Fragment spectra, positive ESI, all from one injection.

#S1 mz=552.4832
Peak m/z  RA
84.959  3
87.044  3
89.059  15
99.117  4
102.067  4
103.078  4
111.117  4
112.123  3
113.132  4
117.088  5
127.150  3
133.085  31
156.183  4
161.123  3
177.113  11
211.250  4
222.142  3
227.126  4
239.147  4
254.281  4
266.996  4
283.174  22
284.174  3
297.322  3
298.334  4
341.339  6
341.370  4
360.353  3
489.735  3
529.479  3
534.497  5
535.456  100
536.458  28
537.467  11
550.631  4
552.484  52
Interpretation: C30H66NO7+; most likely C30H62O7 as [M+NH4]+. No structure assigned. Class: Organooxygen compounds. (p = 0.93). Retention time: 8.8 min.
Peak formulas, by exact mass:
- 99.117: C7H15+
- 111.117: C8H15+
- 113.132: C8H17+
- 283.174: C12H27O7+
- 535.456: C30H63O7+ loss of NH3
- 552.484: C30H66NO7+ (precursor)
Possible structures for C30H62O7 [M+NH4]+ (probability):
- CCCCCCCCCCCCCCCCCCOCCOCCOCCOCCOCCOCCO, p=49%
- something else, p=51%

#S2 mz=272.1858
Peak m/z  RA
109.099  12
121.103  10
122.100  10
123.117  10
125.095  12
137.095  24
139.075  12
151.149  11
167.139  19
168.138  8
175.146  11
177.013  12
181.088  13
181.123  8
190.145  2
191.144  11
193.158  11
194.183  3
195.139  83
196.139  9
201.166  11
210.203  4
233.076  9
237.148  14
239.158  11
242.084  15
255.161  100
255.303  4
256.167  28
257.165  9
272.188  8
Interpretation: C14H26NO4+; most likely C14H22O4 as [M+NH4]+. No structure assigned. (p = 0.94). Retention time: 4.6 min.
Peak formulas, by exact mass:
- 123.117: C9H15+ loss of C5H11NO4
- 125.095: C8H13O+ loss of C6H13NO3
- 137.095: C9H13O+ loss of C5H13NO3
- 139.075: C8H11O2+ loss of C6H15NO2
- 151.149: C11H19+ loss of C3H7NO4
- 168.138: C10H18NO+ loss of C4H8O3
- 181.123: C11H17O2+ loss of C3H9NO2
- 191.144: C13H19O+ loss of CH7NO3
- 193.158: C13H21O+ loss of CH5NO3
- 195.139: C12H19O2+ loss of C2H7NO2
- 237.148: C14H21O3+ loss of H2O + NH3
- 255.161: C14H23O4+ loss of NH3
- 272.188: C14H26NO4+ (precursor)
Possible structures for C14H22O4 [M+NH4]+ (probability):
- CCC1(C(C)C)OC(=O)C(=C(C)OC(C)=O)C1C, p=16%
- CC(C)(C)CC(C)(C)C1=CC(=O)OC1CC(=O)O, p=6%
- CCC1(CC)OC(=O)C(=C(C)OC(C)=O)C1(C)C, p=5%
- something else, p=73%

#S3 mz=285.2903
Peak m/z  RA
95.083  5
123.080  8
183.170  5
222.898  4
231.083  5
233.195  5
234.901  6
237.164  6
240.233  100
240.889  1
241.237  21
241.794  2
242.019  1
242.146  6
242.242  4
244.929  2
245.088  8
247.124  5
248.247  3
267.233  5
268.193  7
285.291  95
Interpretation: C17H37N2O+; most likely C17H36N2O as [M+H]+. No structure assigned. (p = 0.92). Retention time: 4.8 min.
Peak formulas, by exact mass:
- 123.080: C8H11O+ loss of C9H26N2
- 240.233: C15H30NO+ loss of C2H7N
- 285.291: C17H37N2O+ (precursor)
Possible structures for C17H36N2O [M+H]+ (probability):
- N-[3-(Dimethylamino)propyl]dodecanamide, CCCCCCCCCCCC(=O)NCCCN(C)C, p=11%
- N-[2-(dimethylamino)ethyl]tridecanamide, CCCCCCCCCCCCC(=O)NCCN(C)C, p=4%
- something else, p=85%

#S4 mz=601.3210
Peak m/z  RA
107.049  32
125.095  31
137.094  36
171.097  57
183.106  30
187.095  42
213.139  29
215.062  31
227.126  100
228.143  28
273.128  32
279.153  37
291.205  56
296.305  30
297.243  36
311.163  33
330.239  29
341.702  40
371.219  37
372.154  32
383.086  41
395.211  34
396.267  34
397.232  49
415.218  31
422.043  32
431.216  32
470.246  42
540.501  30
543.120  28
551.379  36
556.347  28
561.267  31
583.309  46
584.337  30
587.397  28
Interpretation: Formula only (level 4): C30H39F3N8O2, [M+H]+. Retention time: 5.2 min.
Peak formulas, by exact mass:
- 171.097: C10H13F2+
- 183.106: C5H13F2N4O+
- 583.309: C30H38F3N8O+ loss of H2O

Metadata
Sample origin: Homo sapiens
Acquired on: maXis
Run details: treatment: common beauty products applied; time: week 6.5; clinical group: healthy; method: C18 positive ESI, maXis Q-TOF; material: skin swab, Foot
Project: BP-Microbiome Skin samples 12 volunteers
MassIVE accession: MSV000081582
